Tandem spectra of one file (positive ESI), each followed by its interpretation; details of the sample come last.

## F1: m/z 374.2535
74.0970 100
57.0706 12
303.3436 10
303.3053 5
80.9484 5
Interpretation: Ion formula C19H36NO6+; adduct and structure open. It comes off at 266 s.
Assigned peaks: 57.0706 = C4H9+ | 74.0970 = C4H12N+

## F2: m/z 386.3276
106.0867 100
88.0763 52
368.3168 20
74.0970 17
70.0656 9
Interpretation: Ion formula C22H44NO4+; adduct and structure open. Likely class: Fatty Acyls. It comes off at 277 s.
Assigned peaks: 70.0656 = C4H8N+ | 74.0970 = C4H12N+ | 88.0763 = C4H10NO+ | 106.0867 = C4H12NO2+ | 368.3168 = C22H42NO3+

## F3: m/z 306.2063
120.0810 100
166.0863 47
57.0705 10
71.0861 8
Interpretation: Ion C18H28NO3+, likely [M+H]+ of C18H27NO3; structure open. Likely class: Carboxylic acids and derivatives. It comes off at 287 s.
Chance of each structure for C18H27NO3 [M+H]+: 0.29 Phe-C9:0, CCCCCCCCC(=O)NC(Cc1ccccc1)C(=O)O | 0.71 something else
Assigned peaks: 57.0705 = C4H9+ | 71.0861 = C5H11+ | 120.0810 = C8H10N+ | 166.0863 = C9H12NO2+

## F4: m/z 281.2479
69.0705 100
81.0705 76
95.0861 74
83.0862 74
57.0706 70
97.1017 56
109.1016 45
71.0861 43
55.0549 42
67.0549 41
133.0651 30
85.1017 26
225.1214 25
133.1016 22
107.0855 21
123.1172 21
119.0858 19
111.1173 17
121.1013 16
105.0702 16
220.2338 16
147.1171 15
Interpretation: Ion formula C18H33O2+; adduct and structure open. Likely class: Fatty Acyls. It comes off at 289 s.
Assigned peaks: 55.0549 = C4H7+ | 57.0706 = C4H9+ | 67.0549 = C5H7+ | 69.0705 = C5H9+ | 71.0861 = C5H11+ | 81.0705 = C6H9+ | 83.0862 = C6H11+ | 85.1017 = C6H13+ | 95.0861 = C7H11+ | 97.1017 = C7H13+ | 105.0702 = C8H9+ | 107.0855 = C8H11+ | 109.1016 = C8H13+ | 111.1173 = C8H15+ | 119.0858 = C9H11+ | 121.1013 = C9H13+ | 123.1172 = C9H15+ | 133.1016 = C10H13+ | 147.1171 = C11H15+

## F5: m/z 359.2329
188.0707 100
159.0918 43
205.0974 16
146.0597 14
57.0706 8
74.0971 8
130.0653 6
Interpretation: C10:0 N-Acyl Tryptophan, C21H30N2O3, [M+H]+, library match (level 2). SMILES CCCCCCCCCC(=O)NC(Cc1c[nH]c2ccccc12)C(=O)O Regioisomers cannot be ruled out by MS2. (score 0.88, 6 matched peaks). It comes off at 294 s.
Assigned peaks: 130.0653 = C9H8N+ indolylmethyl (quinolinium) | 146.0597 = C9H8NO+ | 159.0918 = C10H11N2+ tryptophan immonium | 188.0707 = C11H10NO2+ from *C(Cc1c[nH]c2ccccc12)C(=O)O | 205.0974 = C11H13N2O2+ from *NC(Cc1c[nH]c2ccccc12)C(=O)O

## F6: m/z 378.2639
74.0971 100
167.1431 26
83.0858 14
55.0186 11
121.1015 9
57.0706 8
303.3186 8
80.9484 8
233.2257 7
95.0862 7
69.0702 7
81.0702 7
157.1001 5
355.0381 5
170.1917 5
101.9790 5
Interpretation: Ion formula C22H36NO4+; adduct and structure open. It comes off at 299 s.
Chance of each structure for C22H35NO4 [M+H]+: 0.29 p-nitrophenyl palmitate, CCCCCCCCCCCCCCCC(=O)Oc1ccc([N+](=O)[O-])cc1 | 0.07 4-[11-(butylamino)-11-oxoundecoxy]benzoic acid, CCCCNC(=O)CCCCCCCCCCOc1ccc(C(=O)O)cc1 | 0.04 CCCCCC=CC=CCCCCCCCCC(=O)ON1C(=O)CCC1=O | 0.60 something else
Assigned peaks: 55.0186 = C3H3O+ | 57.0706 = C4H9+ | 69.0702 = C5H9+ | 74.0971 = C4H12N+ | 81.0702 = C6H9+ | 83.0858 = C6H11+ | 95.0862 = C7H11+ | 121.1015 = C9H13+ | 167.1431 = C11H19O+ | 170.1917 = C11H24N+

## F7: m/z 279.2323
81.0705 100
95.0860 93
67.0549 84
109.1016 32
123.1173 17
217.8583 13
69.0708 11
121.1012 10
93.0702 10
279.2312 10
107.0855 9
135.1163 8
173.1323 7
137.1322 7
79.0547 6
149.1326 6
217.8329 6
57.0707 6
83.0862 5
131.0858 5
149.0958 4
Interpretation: Ion formula C18H31O2+; adduct and structure open. Likely class: Fatty Acyls. It comes off at 303 s.
Assigned peaks: 57.0707 = C4H9+ | 67.0549 = C5H7+ | 69.0708 = C5H9+ | 79.0547 = C6H7+ | 81.0705 = C6H9+ | 83.0862 = C6H11+ | 93.0702 = C7H9+ | 95.0860 = C7H11+ | 107.0855 = C8H11+ | 109.1016 = C8H13+ | 121.1012 = C9H13+ | 123.1173 = C9H15+ | 131.0858 = C10H11+ | 135.1163 = C10H15+ | 137.1322 = C10H17+ | 149.0958 = C10H13O+ | 149.1326 = C11H17+ | 279.2312 = C18H31O2+ precursor

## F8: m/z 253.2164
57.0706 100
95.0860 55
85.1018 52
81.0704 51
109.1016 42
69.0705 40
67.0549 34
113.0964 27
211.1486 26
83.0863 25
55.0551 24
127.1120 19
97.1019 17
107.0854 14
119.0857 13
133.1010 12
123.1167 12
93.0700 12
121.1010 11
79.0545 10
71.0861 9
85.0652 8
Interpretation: Ion formula C16H29O2+; adduct and structure open. Likely class: Fatty Acyls. It comes off at 306 s.
Assigned peaks: 55.0551 = C4H7+ | 57.0706 = C4H9+ | 67.0549 = C5H7+ | 69.0705 = C5H9+ | 71.0861 = C5H11+ | 79.0545 = C6H7+ | 81.0704 = C6H9+ | 83.0863 = C6H11+ | 85.0652 = C5H9O+ | 85.1018 = C6H13+ | 93.0700 = C7H9+ | 95.0860 = C7H11+ | 97.1019 = C7H13+ | 107.0854 = C8H11+ | 109.1016 = C8H13+ | 113.0964 = C7H13O+ | 119.0857 = C9H11+ | 121.1010 = C9H13+ | 123.1167 = C9H15+ | 127.1120 = C8H15O+ | 133.1010 = C10H13+

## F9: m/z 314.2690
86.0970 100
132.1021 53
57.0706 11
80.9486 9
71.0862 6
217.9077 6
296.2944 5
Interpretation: Ion C18H36NO3+, likely [M+H]+ of C18H35NO3; structure open. Likely class: Carboxylic acids and derivatives. It comes off at 313 s.
Chance of each structure for C18H35NO3 [M+H]+: 0.30 2-(dodecanoylamino)-4-methylpentanoic acid, CCCCCCCCCCCC(=O)NC(CC(C)C)C(=O)O | 0.70 something else
Assigned peaks: 57.0706 = C4H9+ | 71.0862 = C5H11+ | 86.0970 = C5H12N+ | 132.1021 = C6H14NO2+

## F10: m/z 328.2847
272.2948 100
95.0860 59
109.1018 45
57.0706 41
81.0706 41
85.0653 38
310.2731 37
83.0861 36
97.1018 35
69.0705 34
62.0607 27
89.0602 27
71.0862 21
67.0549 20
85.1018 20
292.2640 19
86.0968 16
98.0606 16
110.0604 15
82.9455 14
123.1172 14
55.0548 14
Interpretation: Ion C19H38NO3+, likely [M+H]+ of C19H37NO3; structure open. It comes off at 317 s.
Assigned peaks: 55.0548 = C4H7+ | 57.0706 = C4H9+ | 62.0607 = C2H8NO+ | 67.0549 = C5H7+ | 69.0705 = C5H9+ | 71.0862 = C5H11+ | 81.0706 = C6H9+ | 83.0861 = C6H11+ | 85.0653 = C5H9O+ | 85.1018 = C6H13+ | 86.0968 = C5H12N+ | 95.0860 = C7H11+ | 97.1018 = C7H13+ | 98.0606 = C5H8NO+ | 109.1018 = C8H13+ | 110.0604 = C6H8NO+ | 123.1172 = C9H15+ | 272.2948 = C17H38NO+ | 292.2640 = C19H34NO+

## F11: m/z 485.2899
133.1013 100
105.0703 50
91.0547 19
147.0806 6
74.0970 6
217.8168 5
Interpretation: Ion formula C29H41O6+; adduct and structure open. Likely class: Benzene and substituted derivatives. It comes off at 318 s.
Assigned peaks: 91.0547 = C7H7+ | 105.0703 = C8H9+ | 133.1013 = C10H13+ | 147.0806 = C10H11O+

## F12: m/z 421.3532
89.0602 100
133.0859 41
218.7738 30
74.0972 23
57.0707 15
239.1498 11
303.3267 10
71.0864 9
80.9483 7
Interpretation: Ion C23H49O6+, likely [M+H]+ of C23H48O6; structure open. Likely class: Organooxygen compounds. It comes off at 327 s.
Chance of each structure for C23H48O6 [M+H]+: 0.48 2-[2-[2-[2-(2-tridecoxyethoxy)ethoxy]ethoxy]ethoxy]ethanol, CCCCCCCCCCCCCOCCOCCOCCOCCOCCO | 0.52 something else
Assigned peaks: 57.0707 = C4H9+ | 71.0864 = C5H11+ | 239.1498 = C10H23O6+

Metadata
Species: Bacillus subtilis
Study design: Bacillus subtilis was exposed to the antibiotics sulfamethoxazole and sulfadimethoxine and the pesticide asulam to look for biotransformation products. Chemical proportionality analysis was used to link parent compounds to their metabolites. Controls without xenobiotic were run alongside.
Treatment: asulam
Study: ChemProp2-Xenobiotic Metabolism
MassIVE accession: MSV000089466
